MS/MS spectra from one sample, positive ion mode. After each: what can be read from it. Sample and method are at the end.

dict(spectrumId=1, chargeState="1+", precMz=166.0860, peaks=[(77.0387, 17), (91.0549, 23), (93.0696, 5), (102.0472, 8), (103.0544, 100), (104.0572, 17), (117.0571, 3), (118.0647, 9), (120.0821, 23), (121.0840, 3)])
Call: The ion is C9H12NO2+. (p = 1.00). RT 27 s.
Peaks: 118.0647 = C8H8N+ loss of CH4O2 | 103.0544 = C8H7+ loss of CH5NO2 | 93.0696 = C7H9+ loss of C2H3NO2 | 91.0549 = C7H7+ loss of C2H5NO2 | 77.0387 = C6H5+ loss of C3H7NO2

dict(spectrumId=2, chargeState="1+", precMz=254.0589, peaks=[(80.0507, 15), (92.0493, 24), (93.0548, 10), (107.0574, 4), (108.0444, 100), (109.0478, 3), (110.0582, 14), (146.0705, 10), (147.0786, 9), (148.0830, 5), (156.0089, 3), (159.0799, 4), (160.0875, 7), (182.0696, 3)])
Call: Ion C10H12N3O3S+, likely [M+H]+ of C10H11N3O3S; structure open. (p = 0.97). RT 222 s.
Peaks: 160.0875 = C9H10N3+ loss of CH2O3S | 146.0705 = C8H8N3+ | 108.0444 = C6H6NO+ | 92.0493 = C6H6N+

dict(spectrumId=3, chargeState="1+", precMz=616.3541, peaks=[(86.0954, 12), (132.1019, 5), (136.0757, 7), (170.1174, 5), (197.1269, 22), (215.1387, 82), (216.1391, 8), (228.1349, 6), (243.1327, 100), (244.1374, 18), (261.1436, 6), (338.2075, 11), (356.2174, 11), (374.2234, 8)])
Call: Ion C28H50N5O10+, likely [M+H]+ of C28H49N5O10; structure open. (p = 0.95). RT 238 s.
Peaks: 374.2234 = C12H32N5O8+ | 356.2174 = C17H30N3O5+ | 338.2075 = C17H28N3O4+ | 261.1436 = C11H21N2O5+ | 243.1327 = C11H19N2O4+ | 215.1387 = C10H19N2O3+ | 197.1269 = C8H15N5O+• | 170.1174 = C9H16NO2+ | 136.0757 = C8H10NO+ | 132.1019 = C6H14NO2+ | 86.0954 = C5H12N+

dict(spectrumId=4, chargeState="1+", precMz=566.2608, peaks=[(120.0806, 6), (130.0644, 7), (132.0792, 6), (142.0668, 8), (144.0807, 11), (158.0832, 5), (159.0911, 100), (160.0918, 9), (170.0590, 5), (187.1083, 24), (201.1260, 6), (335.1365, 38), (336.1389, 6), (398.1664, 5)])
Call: Ion C29H36N5O7+, likely [M+H]+ of C29H35N5O7; structure open. (p = 0.94). RT 251 s.
Peaks: 398.1664 = C16H24N5O7+ | 187.1083 = C8H15N2O3+ | 170.0590 = C11H8NO+ | 159.0911 = C10H11N2+ | 144.0807 = C10H10N+ | 130.0644 = C9H8N+ | 120.0806 = C8H10N+
Structure candidates for C29H35N5O7 [M+H]+, most likely first: CC(C)C(NC(=O)C(N)CC(=O)O)C(=O)NC(Cc1c[nH]c2ccccc12)C(=O)NC(Cc1ccccc1)C(=O)O (in silico), p=13% | CC(C)C(N)C(=O)NC(CC(=O)O)C(=O)NC(Cc1c[nH]c2ccccc12)C(=O)NC(Cc1ccccc1)C(=O)O (in silico), p=5% | not listed, p=82%

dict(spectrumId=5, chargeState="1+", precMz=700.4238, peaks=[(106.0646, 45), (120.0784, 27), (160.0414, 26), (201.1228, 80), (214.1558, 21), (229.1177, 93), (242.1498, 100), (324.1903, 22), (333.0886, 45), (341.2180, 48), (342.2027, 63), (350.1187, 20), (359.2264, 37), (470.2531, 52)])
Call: The ion is C32H58N7O10+. Likely class: Carboxylic acids and derivatives. (p = 0.96). RT 260 s.
Peaks: 359.2264 = C14H29N7O4+• | 341.2180 = C16H29N4O4+ | 324.1903 = C16H26N3O4+ | 242.1498 = C11H20N3O3+ | 229.1177 = C10H17N2O4+ | 201.1228 = C9H17N2O3+ | 106.0646 = C7H8N+

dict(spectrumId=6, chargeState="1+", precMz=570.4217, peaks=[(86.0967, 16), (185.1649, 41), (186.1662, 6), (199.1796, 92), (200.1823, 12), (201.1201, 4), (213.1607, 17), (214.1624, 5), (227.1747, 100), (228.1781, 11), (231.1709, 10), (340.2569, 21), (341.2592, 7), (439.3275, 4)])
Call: Ion C29H56N5O6+, likely [M+H]+ of C29H55N5O6; structure open. (p = 0.98). RT 269 s.
Peaks: 231.1709 = C11H23N2O3+ | 227.1747 = C12H23N2O2+ | 199.1796 = C11H23N2O+ | 185.1649 = C10H21N2O+ | 86.0967 = C5H12N+

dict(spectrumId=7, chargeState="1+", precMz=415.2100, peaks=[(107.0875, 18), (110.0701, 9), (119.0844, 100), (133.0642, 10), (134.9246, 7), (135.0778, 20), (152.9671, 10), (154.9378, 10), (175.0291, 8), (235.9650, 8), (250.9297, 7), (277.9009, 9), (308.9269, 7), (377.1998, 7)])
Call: The ion is C24H31O6+. (p = 0.96). RT 356 s.
Peaks: 133.0642 = C9H9O+ | 119.0844 = C9H11+

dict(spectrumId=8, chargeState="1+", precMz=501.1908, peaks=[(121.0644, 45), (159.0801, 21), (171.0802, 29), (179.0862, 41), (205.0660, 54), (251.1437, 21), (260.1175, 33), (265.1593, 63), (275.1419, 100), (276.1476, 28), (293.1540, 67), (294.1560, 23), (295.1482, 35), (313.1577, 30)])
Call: Fluticasone propionate, C25H31F3O5S, [M+H]+, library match (level 2). SMILES CCC(=O)OC1(C(=O)SCF)C(C)CC2C3CC(F)C4=CC(=O)C=CC4(C)C3(F)C(O)CC21C A positional isomer or stereoisomer could give the same spectrum. RT 388 s.
Peaks: 313.1577 = C23H21O+ | 275.1419 = C20H19O+ | 171.0802 = C12H11O+ | 159.0801 = C11H11O+ | 121.0644 = C8H9O+

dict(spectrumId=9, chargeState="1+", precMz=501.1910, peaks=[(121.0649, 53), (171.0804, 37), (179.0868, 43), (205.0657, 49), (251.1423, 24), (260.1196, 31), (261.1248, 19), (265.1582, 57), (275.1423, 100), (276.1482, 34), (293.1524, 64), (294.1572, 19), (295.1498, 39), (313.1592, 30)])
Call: Level 2: Fluticasone propionate | C25H31F3O5S | [M+H]+ | CCC(=O)OC1(C(=O)SCF)C(C)CC2C3CC(F)C4=CC(=O)C=CC4(C)C3(F)C(O)CC21C. RT 395 s.
Peaks: 293.1524 = C20H21O2+ | 275.1423 = C20H19O+ | 251.1423 = C18H19O+

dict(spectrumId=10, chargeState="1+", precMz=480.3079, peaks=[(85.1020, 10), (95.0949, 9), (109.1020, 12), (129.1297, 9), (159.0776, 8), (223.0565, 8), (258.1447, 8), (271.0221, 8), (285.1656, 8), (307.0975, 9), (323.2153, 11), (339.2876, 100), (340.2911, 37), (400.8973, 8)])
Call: The ion is C23H47NO7P+. (p = 0.96). RT 398 s.
Peaks: 339.2876 = C21H39O3+ | 258.1447 = C9H25NO5P+ | 85.1020 = C6H13+

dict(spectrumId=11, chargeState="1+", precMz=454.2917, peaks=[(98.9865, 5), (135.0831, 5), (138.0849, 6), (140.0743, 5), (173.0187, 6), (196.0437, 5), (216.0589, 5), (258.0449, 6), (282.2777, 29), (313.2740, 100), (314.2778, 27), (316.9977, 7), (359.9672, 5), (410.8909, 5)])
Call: [M+H]+ of LPE 16:0, C21H44NO7P (rule-based lipid annotation). The spectrum gives chain length, not branching or attachment site. RT 402 s.
Peaks: 313.2740 = C19H37O3+ | 282.2777 = C18H36NO+

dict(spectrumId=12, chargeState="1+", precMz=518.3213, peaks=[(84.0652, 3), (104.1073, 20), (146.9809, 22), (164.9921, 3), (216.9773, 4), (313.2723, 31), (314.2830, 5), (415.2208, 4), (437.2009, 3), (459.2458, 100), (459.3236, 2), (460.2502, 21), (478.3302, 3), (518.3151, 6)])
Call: [M+Na]+ of C24H50NO7P. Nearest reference: LPC 16:0; the fit is partial. RT 402 s.
Peaks: 518.3151 = C24H50NNaO7P+ (precursor) | 459.2458 = C21H41NaO7P+ loss of C3H9N | 415.2208 = C19H37NaO6P+ | 313.2723 = C19H37O3+ | 146.9809 = C2H5NaO4P+ | 104.1073 = C5H14NO+

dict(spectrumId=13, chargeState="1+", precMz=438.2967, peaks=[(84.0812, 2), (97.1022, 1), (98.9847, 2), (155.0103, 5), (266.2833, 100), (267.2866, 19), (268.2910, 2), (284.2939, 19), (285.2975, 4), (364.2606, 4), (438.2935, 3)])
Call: C21H44NO6P, seen as [M+H]+: LPE O-16:1. RT 413 s.
Peaks: 438.2935 = C21H45NO6P+ (precursor) | 364.2606 = C18H39NO4P+ loss of C3H6O2 | 284.2939 = C18H38NO+ | 266.2833 = C18H36N+ | 155.0103 = C3H8O5P+ | 98.9847 = H4O4P+ | 84.0812 = C5H10N+

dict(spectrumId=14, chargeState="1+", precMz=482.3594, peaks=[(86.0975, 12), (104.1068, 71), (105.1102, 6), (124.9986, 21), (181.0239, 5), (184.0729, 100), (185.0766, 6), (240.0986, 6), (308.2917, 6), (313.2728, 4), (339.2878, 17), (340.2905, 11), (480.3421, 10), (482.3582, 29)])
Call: Tentative: LPC O-16:0 (C24H52NO6P, [M+H]+). RT 413 s.
Peaks: 482.3582 = C24H53NO6P+ (precursor) | 104.1068 = C5H14NO+

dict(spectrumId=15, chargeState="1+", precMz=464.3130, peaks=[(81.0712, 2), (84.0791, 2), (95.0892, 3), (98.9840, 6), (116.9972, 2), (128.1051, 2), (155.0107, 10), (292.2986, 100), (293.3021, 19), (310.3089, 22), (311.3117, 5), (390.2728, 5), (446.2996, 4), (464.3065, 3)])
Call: Ion C23H47NO6P+, likely [M+H]+ of C23H46NO6P; structure open. Likely class: Glycerophospholipids. (p = 0.96). RT 420 s.
Peaks: 310.3089 = C20H40NO+ | 292.2986 = C20H38N+ | 155.0107 = C3H8O5P+ | 98.9840 = H4O4P+
Structure candidates for C23H46NO6P [M+H]+, most likely first: CCCCCC=CCC=CCCCCCCCCNCCOP(=O)(O)OCC(O)CO (in silico), p=14% | not listed, p=86%

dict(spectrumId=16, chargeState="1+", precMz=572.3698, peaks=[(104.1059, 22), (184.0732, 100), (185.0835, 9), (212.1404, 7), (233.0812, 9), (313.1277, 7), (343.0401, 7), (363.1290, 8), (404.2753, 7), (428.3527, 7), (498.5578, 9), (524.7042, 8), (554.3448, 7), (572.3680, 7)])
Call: Fragments are those of a lysophosphatidylcholine. Mass fits LPC 22:4, C30H54NO7P, as [M+H]+. RT 420 s.
Peaks: 572.3680 = C30H55NO7P+ (precursor) | 428.3527 = C28H46NO2+ | 233.0812 = C13H13O4+ | 212.1404 = C8H23NO3P+ | 104.1059 = C5H14NO+

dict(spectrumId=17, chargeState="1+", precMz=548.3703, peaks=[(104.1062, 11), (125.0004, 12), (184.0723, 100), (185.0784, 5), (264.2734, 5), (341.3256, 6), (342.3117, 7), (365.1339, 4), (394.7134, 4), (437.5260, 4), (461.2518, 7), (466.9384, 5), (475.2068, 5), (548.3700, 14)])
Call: LPC 20:2, C28H54NO7P, [M+H]+; lysophosphatidylcholine by its class-specific fragments. Double-bond position and branching are not determined. RT 426 s.
Peaks: 548.3700 = C28H55NO7P+ (precursor) | 125.0004 = C2H6O4P+ | 104.1062 = C5H14NO+

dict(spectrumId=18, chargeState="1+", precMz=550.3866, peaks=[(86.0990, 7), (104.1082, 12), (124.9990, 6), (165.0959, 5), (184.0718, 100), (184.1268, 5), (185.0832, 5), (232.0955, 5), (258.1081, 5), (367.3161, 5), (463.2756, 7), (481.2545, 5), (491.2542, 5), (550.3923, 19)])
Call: LPC 20:1, C28H56NO7P, [M+H]+; lysophosphatidylcholine by its class-specific fragments. The chain is known only by its carbons and double bonds. RT 450 s.
Peaks: 232.0955 = C13H14NO3+ | 124.9990 = C2H6O4P+

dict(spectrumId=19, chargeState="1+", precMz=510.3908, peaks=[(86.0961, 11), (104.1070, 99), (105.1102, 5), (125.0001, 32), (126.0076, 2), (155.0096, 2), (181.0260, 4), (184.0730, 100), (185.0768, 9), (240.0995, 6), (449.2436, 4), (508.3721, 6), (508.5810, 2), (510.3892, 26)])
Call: Lipid LPC O-18:0 (C26H56NO6P, [M+H]+), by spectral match. RT 455 s.
Peaks: 510.3892 = C26H57NO6P+ (precursor) | 240.0995 = C8H19NO5P+ | 181.0260 = C5H10O5P+ | 125.0001 = C2H6O4P+ | 104.1070 = C5H14NO+

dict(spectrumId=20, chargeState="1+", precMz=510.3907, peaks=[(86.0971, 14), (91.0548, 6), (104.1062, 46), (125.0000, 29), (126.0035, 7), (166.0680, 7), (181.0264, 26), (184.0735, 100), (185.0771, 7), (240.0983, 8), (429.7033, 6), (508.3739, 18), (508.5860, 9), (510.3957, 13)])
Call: Ion C26H57NO6P+, likely [M+H]+ of C26H56NO6P; structure open. (p = 0.94). RT 459 s.
Peaks: 510.3957 = C26H57NO6P+ (precursor) | 240.0983 = C8H19NO5P+ | 181.0264 = C5H10O5P+ | 125.0000 = C2H6O4P+ | 104.1062 = C5H14NO+ | 91.0548 = C7H7+ | 86.0971 = C5H12N+

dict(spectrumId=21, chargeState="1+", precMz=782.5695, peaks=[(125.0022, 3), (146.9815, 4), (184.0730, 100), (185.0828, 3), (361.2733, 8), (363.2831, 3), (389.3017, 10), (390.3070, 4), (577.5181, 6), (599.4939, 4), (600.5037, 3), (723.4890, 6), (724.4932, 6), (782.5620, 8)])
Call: The ion is C42H82NNaO8P+. (p = 0.97). RT 488 s.
Peaks: 782.5620 = C42H82NNaO8P+ (precursor) | 723.4890 = C39H73NaO8P+ loss of C3H9N | 389.3017 = C23H42NaO3+ | 361.2733 = C23H37O3+

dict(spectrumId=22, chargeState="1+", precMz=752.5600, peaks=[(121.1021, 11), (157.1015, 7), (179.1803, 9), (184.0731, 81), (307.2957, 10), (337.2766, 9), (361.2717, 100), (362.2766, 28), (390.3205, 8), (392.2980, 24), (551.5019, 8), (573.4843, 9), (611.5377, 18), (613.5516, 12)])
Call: The ion is C43H79NO7P+. (p = 0.99). RT 505 s.
Peaks: 613.5516 = C41H73O3+ | 611.5377 = C41H71O3+ | 573.4843 = C37H65O4+ | 551.5019 = C35H67O4+ | 361.2717 = C23H37O3+ | 157.1015 = C12H13+

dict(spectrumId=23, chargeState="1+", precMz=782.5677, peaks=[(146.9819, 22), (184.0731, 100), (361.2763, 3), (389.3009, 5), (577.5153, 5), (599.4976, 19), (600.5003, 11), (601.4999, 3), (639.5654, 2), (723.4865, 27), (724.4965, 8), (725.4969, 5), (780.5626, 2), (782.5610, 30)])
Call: The ion is C42H82NNaO8P+. (p = 0.97). RT 507 s.
Peaks: 782.5610 = C42H82NNaO8P+ (precursor) | 599.4976 = C37H68NaO4+ | 389.3009 = C23H42NaO3+ | 146.9819 = C2H5NaO4P+

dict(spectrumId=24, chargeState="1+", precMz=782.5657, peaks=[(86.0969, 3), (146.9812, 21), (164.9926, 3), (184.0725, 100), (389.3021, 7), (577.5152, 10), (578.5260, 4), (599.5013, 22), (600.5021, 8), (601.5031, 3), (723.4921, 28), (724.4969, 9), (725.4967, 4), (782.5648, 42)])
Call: The ion is C42H82NNaO8P+. (p = 0.97). RT 509 s.
Peaks: 723.4921 = C39H73NaO8P+ loss of C3H9N | 389.3021 = C23H42NaO3+ | 146.9812 = C2H5NaO4P+

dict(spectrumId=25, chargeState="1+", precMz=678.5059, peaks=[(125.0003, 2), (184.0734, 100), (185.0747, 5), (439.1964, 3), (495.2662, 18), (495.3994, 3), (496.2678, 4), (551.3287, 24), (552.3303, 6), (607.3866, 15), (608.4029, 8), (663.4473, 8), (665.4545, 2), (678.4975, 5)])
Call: PC 28:0, C36H72NO8P, [M+H]+; phosphatidylcholine by its class-specific fragments. Sum composition; the individual chains are not resolved. RT 512 s.

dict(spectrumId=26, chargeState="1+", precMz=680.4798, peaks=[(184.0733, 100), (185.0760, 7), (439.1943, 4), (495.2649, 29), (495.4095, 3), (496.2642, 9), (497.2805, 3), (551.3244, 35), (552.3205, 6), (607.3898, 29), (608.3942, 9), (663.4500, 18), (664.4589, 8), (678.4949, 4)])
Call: The ion is C42H67NO4P+. (p = 0.91). RT 514 s.
Peaks: 663.4500 = C42H64O4P+ loss of NH3 | 607.3898 = C38H56O4P+ loss of C4H11N | 552.3205 = C33H47NO4P+ | 495.2649 = C30H40O4P+

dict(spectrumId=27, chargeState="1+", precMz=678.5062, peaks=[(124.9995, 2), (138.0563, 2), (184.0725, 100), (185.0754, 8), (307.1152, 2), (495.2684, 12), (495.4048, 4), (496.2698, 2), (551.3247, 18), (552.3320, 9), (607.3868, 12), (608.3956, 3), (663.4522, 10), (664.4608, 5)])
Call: Lipid: PC 28:0 (C36H72NO8P, [M+H]+). Sum composition; the individual chains are not resolved. RT 516 s.
Peaks: 495.4048 = C30H55O5+

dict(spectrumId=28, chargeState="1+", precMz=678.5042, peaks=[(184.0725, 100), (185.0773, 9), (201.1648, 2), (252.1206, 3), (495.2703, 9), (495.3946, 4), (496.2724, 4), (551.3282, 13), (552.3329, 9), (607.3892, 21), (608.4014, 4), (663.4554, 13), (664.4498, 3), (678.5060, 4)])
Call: Lipid: PC 28:0 (C36H72NO8P, [M+H]+). RT 517 s.

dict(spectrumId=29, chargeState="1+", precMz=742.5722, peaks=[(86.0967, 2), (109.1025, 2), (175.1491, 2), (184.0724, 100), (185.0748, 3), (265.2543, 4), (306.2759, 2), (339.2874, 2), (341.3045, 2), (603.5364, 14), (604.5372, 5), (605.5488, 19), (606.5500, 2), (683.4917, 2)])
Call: Level 3: PC O-34:3 | C42H80NO7P | [M+H]+. RT 521 s.
Peaks: 605.5488 = C39H73O4+

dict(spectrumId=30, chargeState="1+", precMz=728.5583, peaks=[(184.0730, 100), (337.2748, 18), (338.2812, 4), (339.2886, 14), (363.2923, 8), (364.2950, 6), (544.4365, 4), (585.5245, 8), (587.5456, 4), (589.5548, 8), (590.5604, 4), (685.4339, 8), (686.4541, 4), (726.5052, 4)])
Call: The ion is C41H79NO7P+. Likely class: Glycerophospholipids. (p = 1.00). RT 526 s.
Peaks: 589.5548 = C39H73O3+ | 585.5245 = C39H69O3+ | 339.2886 = C21H39O3+ | 338.2812 = C17H41NO3P+

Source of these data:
Species: Homo sapiens
Mass spectrometer: maXis
Preparation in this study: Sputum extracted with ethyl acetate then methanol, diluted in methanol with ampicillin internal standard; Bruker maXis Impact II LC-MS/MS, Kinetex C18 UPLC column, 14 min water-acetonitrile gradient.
Material: sputum
Method: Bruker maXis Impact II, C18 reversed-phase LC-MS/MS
Extract: ethyl acetate and methanol
Clinical group: cystic fibrosis
Title: Longitudinal CF Sputum Samples
MassIVE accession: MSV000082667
